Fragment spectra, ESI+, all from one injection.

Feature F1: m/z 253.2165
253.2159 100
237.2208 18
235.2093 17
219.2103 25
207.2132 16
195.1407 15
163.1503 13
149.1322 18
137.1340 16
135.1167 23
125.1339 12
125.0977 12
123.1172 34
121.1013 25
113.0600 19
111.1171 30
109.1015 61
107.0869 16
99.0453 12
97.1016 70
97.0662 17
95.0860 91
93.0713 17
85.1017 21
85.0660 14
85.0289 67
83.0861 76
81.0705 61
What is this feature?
Composition C16H29O2+; not identified further. Likely class: Fatty Acyls. Estimated probability 1.00. RT 336 s.
Peak assignments: m/z 253.2159 C16H29O2+ (precursor) | m/z 149.1322 C11H17+ | m/z 135.1167 C10H15+ | m/z 125.1339 C9H17+ | m/z 123.1172 C9H15+ | m/z 121.1013 C9H13+ | m/z 113.0600 C6H9O2+ | m/z 111.1171 C8H15+ | m/z 109.1015 C8H13+ | m/z 99.0453 C5H7O2+ | m/z 97.1016 C7H13+ | m/z 95.0860 C7H11+ | m/z 85.1017 C6H13+ | m/z 85.0660 C5H9O+ | m/z 85.0289 C4H5O2+ | m/z 83.0861 C6H11+ | m/z 81.0705 C6H9+

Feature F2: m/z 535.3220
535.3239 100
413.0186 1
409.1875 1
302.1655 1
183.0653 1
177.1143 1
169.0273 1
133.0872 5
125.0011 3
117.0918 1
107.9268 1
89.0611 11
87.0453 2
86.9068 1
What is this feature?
Unassigned. RT 337 s.

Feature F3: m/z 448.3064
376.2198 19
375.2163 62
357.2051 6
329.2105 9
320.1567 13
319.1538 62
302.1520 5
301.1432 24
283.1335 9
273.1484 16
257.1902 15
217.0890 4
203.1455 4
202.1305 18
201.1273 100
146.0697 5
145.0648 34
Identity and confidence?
Unassigned. RT 338 s.

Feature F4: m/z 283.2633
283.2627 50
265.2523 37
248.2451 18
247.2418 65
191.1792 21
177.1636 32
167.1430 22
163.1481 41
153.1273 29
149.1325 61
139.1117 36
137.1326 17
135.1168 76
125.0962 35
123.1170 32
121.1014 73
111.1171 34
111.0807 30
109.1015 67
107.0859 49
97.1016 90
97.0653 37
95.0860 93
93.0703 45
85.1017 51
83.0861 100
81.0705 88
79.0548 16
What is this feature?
Composition C18H35O2+; not identified further. Likely class: Fatty Acyls. Estimated probability 1.00. RT 339 s.
Peak assignments: m/z 283.2627 C18H35O2+ (precursor) | m/z 167.1430 C11H19O+ | m/z 153.1273 C10H17O+ | m/z 149.1325 C11H17+ | m/z 139.1117 C9H15O+ | m/z 137.1326 C10H17+ | m/z 135.1168 C10H15+ | m/z 125.0962 C8H13O+ | m/z 123.1170 C9H15+ | m/z 121.1014 C9H13+ | m/z 111.1171 C8H15+ | m/z 111.0807 C7H11O+ | m/z 109.1015 C8H13+ | m/z 107.0859 C8H11+ | m/z 97.1016 C7H13+ | m/z 97.0653 C6H9O+ | m/z 95.0860 C7H11+ | m/z 93.0703 C7H9+ | m/z 85.1017 C6H13+ | m/z 83.0861 C6H11+ | m/z 81.0705 C6H9+ | m/z 79.0548 C6H7+

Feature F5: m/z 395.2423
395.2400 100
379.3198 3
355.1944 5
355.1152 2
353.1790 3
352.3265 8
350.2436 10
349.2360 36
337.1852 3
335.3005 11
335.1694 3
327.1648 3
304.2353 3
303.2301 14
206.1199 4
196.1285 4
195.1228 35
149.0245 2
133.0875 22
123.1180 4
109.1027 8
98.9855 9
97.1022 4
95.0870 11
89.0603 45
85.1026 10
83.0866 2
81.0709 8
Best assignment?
No confident match or formula. RT 339 s.

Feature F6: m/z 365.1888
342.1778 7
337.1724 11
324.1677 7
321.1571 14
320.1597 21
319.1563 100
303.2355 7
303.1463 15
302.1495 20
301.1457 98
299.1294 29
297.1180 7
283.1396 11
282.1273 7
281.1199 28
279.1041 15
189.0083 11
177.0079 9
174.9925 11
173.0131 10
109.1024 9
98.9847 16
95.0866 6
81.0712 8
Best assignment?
Not annotated. RT 339 s.

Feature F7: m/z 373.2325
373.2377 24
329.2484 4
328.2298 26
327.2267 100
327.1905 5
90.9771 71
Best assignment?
Not annotated. RT 340 s.

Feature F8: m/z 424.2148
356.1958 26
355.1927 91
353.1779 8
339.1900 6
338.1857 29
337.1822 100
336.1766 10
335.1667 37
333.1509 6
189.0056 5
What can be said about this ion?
No annotation. RT 340 s.

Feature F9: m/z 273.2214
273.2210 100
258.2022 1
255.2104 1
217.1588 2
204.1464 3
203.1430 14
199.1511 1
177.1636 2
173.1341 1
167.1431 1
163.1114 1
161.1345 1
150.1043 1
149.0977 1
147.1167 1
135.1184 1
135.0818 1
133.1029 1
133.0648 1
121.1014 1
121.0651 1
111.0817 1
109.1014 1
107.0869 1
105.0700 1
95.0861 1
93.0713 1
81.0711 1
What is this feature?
C19H29O+; most likely C19H28O as [M+H]+. No structure assigned. Estimated probability 0.91. RT 341 s.
Peak assignments: m/z 273.2210 C19H29O+ (precursor) | m/z 217.1588 C15H21O+ | m/z 203.1430 C14H19O+ | m/z 177.1636 C13H21+ | m/z 167.1431 C11H19O+ | m/z 163.1114 C11H15O+ | m/z 147.1167 C11H15+ | m/z 135.0818 C9H11O+ | m/z 133.0648 C9H9O+ | m/z 121.1014 C9H13+ | m/z 121.0651 C8H9O+ | m/z 111.0817 C7H11O+ | m/z 109.1014 C8H13+ | m/z 105.0700 C8H9+ | m/z 95.0861 C7H11+ | m/z 81.0711 C6H9+

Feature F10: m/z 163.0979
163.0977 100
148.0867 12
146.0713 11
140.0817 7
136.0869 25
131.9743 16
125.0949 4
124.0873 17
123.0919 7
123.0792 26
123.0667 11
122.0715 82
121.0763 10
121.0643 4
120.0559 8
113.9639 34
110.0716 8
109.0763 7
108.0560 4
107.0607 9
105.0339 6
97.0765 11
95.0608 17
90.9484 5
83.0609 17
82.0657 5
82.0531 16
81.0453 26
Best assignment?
Composition C8H11N4+; not identified further. Estimated probability 1.00. RT 342 s.
Peak assignments: m/z 163.0977 C8H11N4+ (precursor) | m/z 146.0713 C8H8N3+ | m/z 136.0869 C7H10N3+ | m/z 124.0873 C6H10N3+ | m/z 123.0919 C7H11N2+ | m/z 123.0792 C6H9N3+• | m/z 123.0667 C5H7N4+ | m/z 122.0715 C6H8N3+ | m/z 121.0763 C7H9N2+ | m/z 120.0559 C6H6N3+ | m/z 110.0716 C5H8N3+ | m/z 109.0763 C6H9N2+ | m/z 108.0560 C5H6N3+ | m/z 107.0607 C6H7N2+ | m/z 97.0765 C5H9N2+ | m/z 95.0608 C5H7N2+ | m/z 83.0609 C4H7N2+ | m/z 82.0657 C5H8N+ | m/z 81.0453 C4H5N2+

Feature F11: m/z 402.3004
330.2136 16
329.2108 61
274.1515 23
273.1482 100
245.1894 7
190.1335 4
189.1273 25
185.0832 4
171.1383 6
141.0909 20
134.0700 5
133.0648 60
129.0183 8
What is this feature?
Not annotated. RT 343 s.

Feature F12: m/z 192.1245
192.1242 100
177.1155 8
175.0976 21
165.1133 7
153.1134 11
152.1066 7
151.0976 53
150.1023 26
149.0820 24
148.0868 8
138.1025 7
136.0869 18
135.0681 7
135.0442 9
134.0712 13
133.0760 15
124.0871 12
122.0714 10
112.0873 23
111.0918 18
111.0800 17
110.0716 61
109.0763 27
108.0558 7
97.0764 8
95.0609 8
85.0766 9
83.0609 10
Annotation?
Composition C9H14N5+; not identified further. Estimated probability 0.96. RT 343 s.
Peak assignments: m/z 192.1242 C9H14N5+ (precursor) | m/z 175.0976 C9H11N4+ | m/z 165.1133 C8H13N4+ | m/z 153.1134 C7H13N4+ | m/z 152.1066 C7H12N4+• | m/z 151.0976 C7H11N4+ | m/z 150.1023 C8H12N3+ | m/z 149.0820 C7H9N4+ | m/z 148.0868 C8H10N3+ | m/z 138.1025 C7H12N3+ | m/z 136.0869 C7H10N3+ | m/z 134.0712 C7H8N3+ | m/z 133.0760 C8H9N2+ | m/z 124.0871 C6H10N3+ | m/z 122.0714 C6H8N3+ | m/z 112.0873 C5H10N3+ | m/z 111.0918 C6H11N2+ | m/z 110.0716 C5H8N3+ | m/z 109.0763 C6H9N2+ | m/z 108.0558 C5H6N3+ | m/z 97.0764 C5H9N2+ | m/z 95.0609 C5H7N2+ | m/z 85.0766 C4H9N2+ | m/z 83.0609 C4H7N2+

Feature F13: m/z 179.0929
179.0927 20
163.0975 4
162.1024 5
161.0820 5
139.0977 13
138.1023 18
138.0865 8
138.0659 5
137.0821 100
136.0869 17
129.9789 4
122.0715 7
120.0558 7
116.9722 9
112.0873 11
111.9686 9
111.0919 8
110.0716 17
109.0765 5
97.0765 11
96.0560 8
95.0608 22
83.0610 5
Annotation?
Composition C8H11N4O+; not identified further. Estimated probability 0.96. RT 345 s.
Peak assignments: m/z 179.0927 C8H11N4O+ (precursor) | m/z 161.0820 C8H9N4+ | m/z 138.0659 C6H8N3O+ | m/z 137.0821 C6H9N4+ | m/z 136.0869 C7H10N3+ | m/z 122.0715 C6H8N3+ | m/z 120.0558 C6H6N3+ | m/z 112.0873 C5H10N3+ | m/z 111.0919 C6H11N2+ | m/z 110.0716 C5H8N3+ | m/z 109.0765 C6H9N2+ | m/z 97.0765 C5H9N2+ | m/z 96.0560 C4H6N3+ | m/z 95.0608 C5H7N2+ | m/z 83.0610 C4H7N2+

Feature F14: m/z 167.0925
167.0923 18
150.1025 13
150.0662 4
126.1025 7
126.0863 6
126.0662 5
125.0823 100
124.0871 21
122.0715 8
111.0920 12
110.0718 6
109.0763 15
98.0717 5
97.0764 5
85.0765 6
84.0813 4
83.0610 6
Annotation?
Composition C7H11N4O+; not identified further. Likely class: Organonitrogen compounds. Estimated probability 0.98. RT 345 s.
Peak assignments: m/z 167.0923 C7H11N4O+ (precursor) | m/z 150.0662 C7H8N3O+ | m/z 126.0662 C5H8N3O+ | m/z 125.0823 C5H9N4+ | m/z 124.0871 C6H10N3+ | m/z 122.0715 C6H8N3+ | m/z 111.0920 C6H11N2+ | m/z 110.0718 C5H8N3+ | m/z 109.0763 C6H9N2+ | m/z 98.0717 C4H8N3+ | m/z 97.0764 C5H9N2+ | m/z 85.0765 C4H9N2+ | m/z 84.0813 C5H10N+ | m/z 83.0610 C4H7N2+

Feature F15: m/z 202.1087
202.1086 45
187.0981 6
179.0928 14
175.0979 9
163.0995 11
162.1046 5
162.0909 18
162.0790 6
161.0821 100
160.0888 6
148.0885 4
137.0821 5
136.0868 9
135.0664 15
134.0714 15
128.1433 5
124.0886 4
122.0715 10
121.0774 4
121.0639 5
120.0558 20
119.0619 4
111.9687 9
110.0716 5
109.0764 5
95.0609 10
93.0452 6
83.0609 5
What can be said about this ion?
Composition C10H12N5+; not identified further. Estimated probability 0.99. RT 345 s.
Peak assignments: m/z 202.1086 C10H12N5+ (precursor) | m/z 175.0979 C9H11N4+ | m/z 162.0909 C8H10N4+• | m/z 161.0821 C8H9N4+ | m/z 137.0821 C6H9N4+ | m/z 136.0868 C7H10N3+ | m/z 135.0664 C6H7N4+ | m/z 134.0714 C7H8N3+ | m/z 122.0715 C6H8N3+ | m/z 121.0774 C7H9N2+ | m/z 120.0558 C6H6N3+ | m/z 110.0716 C5H8N3+ | m/z 109.0764 C6H9N2+ | m/z 95.0609 C5H7N2+ | m/z 93.0452 C5H5N2+ | m/z 83.0609 C4H7N2+

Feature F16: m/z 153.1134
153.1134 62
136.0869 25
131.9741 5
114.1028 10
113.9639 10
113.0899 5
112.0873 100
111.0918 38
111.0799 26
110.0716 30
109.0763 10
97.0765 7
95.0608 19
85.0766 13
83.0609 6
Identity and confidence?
Composition C7H13N4+; not identified further. Estimated probability 1.00. RT 345 s.
Peak assignments: m/z 153.1134 C7H13N4+ (precursor) | m/z 136.0869 C7H10N3+ | m/z 114.1028 C5H12N3+ | m/z 112.0873 C5H10N3+ | m/z 111.0918 C6H11N2+ | m/z 110.0716 C5H8N3+ | m/z 109.0763 C6H9N2+ | m/z 97.0765 C5H9N2+ | m/z 95.0608 C5H7N2+ | m/z 85.0766 C4H9N2+ | m/z 83.0609 C4H7N2+

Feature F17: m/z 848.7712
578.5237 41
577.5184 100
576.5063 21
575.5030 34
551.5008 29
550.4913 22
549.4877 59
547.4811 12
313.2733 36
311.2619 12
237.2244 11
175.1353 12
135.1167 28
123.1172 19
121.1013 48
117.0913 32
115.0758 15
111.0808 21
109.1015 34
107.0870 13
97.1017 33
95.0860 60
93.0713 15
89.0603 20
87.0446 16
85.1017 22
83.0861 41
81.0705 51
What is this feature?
triacylglycerol; TG 50:2; C53H98O6; [M+NH4]+. RT 351 s.
Peak assignments: m/z 549.4877 C35H65O4+ | m/z 311.2619 C22H33N+• | m/z 175.1353 C12H17N+• | m/z 135.1167 C10H15+ | m/z 123.1172 C9H15+ | m/z 121.1013 C9H13+ | m/z 117.0913 C6H13O2+ | m/z 115.0758 C6H11O2+ | m/z 111.0808 C7H11O+ | m/z 109.1015 C8H13+ | m/z 97.1017 C7H13+ | m/z 95.0860 C7H11+ | m/z 87.0446 C4H7O2+ | m/z 85.1017 C6H13+ | m/z 83.0861 C6H11+ | m/z 81.0705 C6H9+

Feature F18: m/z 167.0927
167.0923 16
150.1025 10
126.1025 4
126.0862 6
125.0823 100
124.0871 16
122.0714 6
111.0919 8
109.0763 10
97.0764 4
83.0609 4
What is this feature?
C7H11N4O+; most likely C7H10N4O as [M+H]+. No structure assigned. Likely class: Organonitrogen compounds. Estimated probability 0.94. RT 353 s.
Peak assignments: m/z 167.0923 C7H11N4O+ (precursor) | m/z 125.0823 C5H9N4+ | m/z 124.0871 C6H10N3+ | m/z 122.0714 C6H8N3+ | m/z 111.0919 C6H11N2+ | m/z 109.0763 C6H9N2+ | m/z 97.0764 C5H9N2+ | m/z 83.0609 C4H7N2+
Structure candidates for C7H10N4O [M+H]+, most likely first: CC(=O)Nc1nc(C)nc(C)n1 (in silico): 6% | CC(=O)Nc1nnc(C)c(C)n1 (in silico): 5% | N-[6-(methylamino)pyrimidin-4-yl]acetamide, CNc1cc(NC(C)=O)ncn1: 4% | other: 85%

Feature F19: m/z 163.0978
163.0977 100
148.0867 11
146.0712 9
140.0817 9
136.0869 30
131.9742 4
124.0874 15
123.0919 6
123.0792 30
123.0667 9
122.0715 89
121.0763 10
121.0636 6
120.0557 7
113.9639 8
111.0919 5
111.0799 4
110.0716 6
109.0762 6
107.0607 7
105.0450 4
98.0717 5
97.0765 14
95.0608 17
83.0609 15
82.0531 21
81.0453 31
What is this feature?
Composition C8H11N4+; not identified further. Estimated probability 1.00. RT 354 s.
Peak assignments: m/z 163.0977 C8H11N4+ (precursor) | m/z 146.0712 C8H8N3+ | m/z 136.0869 C7H10N3+ | m/z 124.0874 C6H10N3+ | m/z 123.0919 C7H11N2+ | m/z 123.0792 C6H9N3+• | m/z 123.0667 C5H7N4+ | m/z 122.0715 C6H8N3+ | m/z 121.0763 C7H9N2+ | m/z 120.0557 C6H6N3+ | m/z 110.0716 C5H8N3+ | m/z 109.0762 C6H9N2+ | m/z 107.0607 C6H7N2+ | m/z 105.0450 C6H5N2+ | m/z 98.0717 C4H8N3+ | m/z 97.0765 C5H9N2+ | m/z 95.0608 C5H7N2+ | m/z 83.0609 C4H7N2+ | m/z 81.0453 C4H5N2+

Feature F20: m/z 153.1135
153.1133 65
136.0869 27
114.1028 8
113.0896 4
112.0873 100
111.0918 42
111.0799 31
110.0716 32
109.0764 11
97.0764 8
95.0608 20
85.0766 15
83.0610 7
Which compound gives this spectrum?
Composition C7H13N4+; not identified further. Estimated probability 1.00. RT 354 s.
Peak assignments: m/z 153.1133 C7H13N4+ (precursor) | m/z 136.0869 C7H10N3+ | m/z 114.1028 C5H12N3+ | m/z 112.0873 C5H10N3+ | m/z 111.0918 C6H11N2+ | m/z 110.0716 C5H8N3+ | m/z 109.0764 C6H9N2+ | m/z 97.0764 C5H9N2+ | m/z 95.0608 C5H7N2+ | m/z 85.0766 C4H9N2+ | m/z 83.0610 C4H7N2+

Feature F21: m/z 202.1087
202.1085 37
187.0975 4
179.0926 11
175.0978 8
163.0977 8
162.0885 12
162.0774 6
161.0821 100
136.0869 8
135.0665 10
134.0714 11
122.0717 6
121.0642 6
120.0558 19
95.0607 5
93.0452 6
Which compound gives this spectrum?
Composition C10H12N5+; not identified further. Estimated probability 0.99. RT 357 s.
Peak assignments: m/z 202.1085 C10H12N5+ (precursor) | m/z 175.0978 C9H11N4+ | m/z 163.0977 C8H11N4+ | m/z 162.0774 C7H8N5+ | m/z 161.0821 C8H9N4+ | m/z 136.0869 C7H10N3+ | m/z 135.0665 C6H7N4+ | m/z 134.0714 C7H8N3+ | m/z 122.0717 C6H8N3+ | m/z 120.0558 C6H6N3+ | m/z 95.0607 C5H7N2+ | m/z 93.0452 C5H5N2+

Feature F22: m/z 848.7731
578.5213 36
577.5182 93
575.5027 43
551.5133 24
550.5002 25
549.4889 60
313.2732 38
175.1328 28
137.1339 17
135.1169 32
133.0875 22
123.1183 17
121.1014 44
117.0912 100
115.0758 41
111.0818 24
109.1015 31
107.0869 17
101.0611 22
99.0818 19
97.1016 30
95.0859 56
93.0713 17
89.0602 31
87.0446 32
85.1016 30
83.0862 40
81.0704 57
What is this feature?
[M+NH4]+ of TG 50:2, C53H98O6 (rule-based lipid annotation). Only the total of carbons and double bonds is known. RT 357 s.
Peak assignments: m/z 549.4889 C35H65O4+ | m/z 175.1328 C9H19O3+ | m/z 137.1339 C10H17+ | m/z 135.1169 C10H15+ | m/z 121.1014 C9H13+ | m/z 117.0912 C6H13O2+ | m/z 115.0758 C6H11O2+ | m/z 111.0818 C7H11O+ | m/z 109.1015 C8H13+ | m/z 107.0869 C8H11+ | m/z 97.1016 C7H13+ | m/z 95.0859 C7H11+ | m/z 87.0446 C4H7O2+ | m/z 85.1016 C6H13+ | m/z 83.0862 C6H11+ | m/z 81.0704 C6H9+

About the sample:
Listed for the study as a whole: Homo sapiens, environmental samples
Acquired on: Orbitrap (Q-Exactive)
Study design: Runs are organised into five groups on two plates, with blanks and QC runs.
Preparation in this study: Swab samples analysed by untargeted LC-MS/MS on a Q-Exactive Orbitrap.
Material: swab
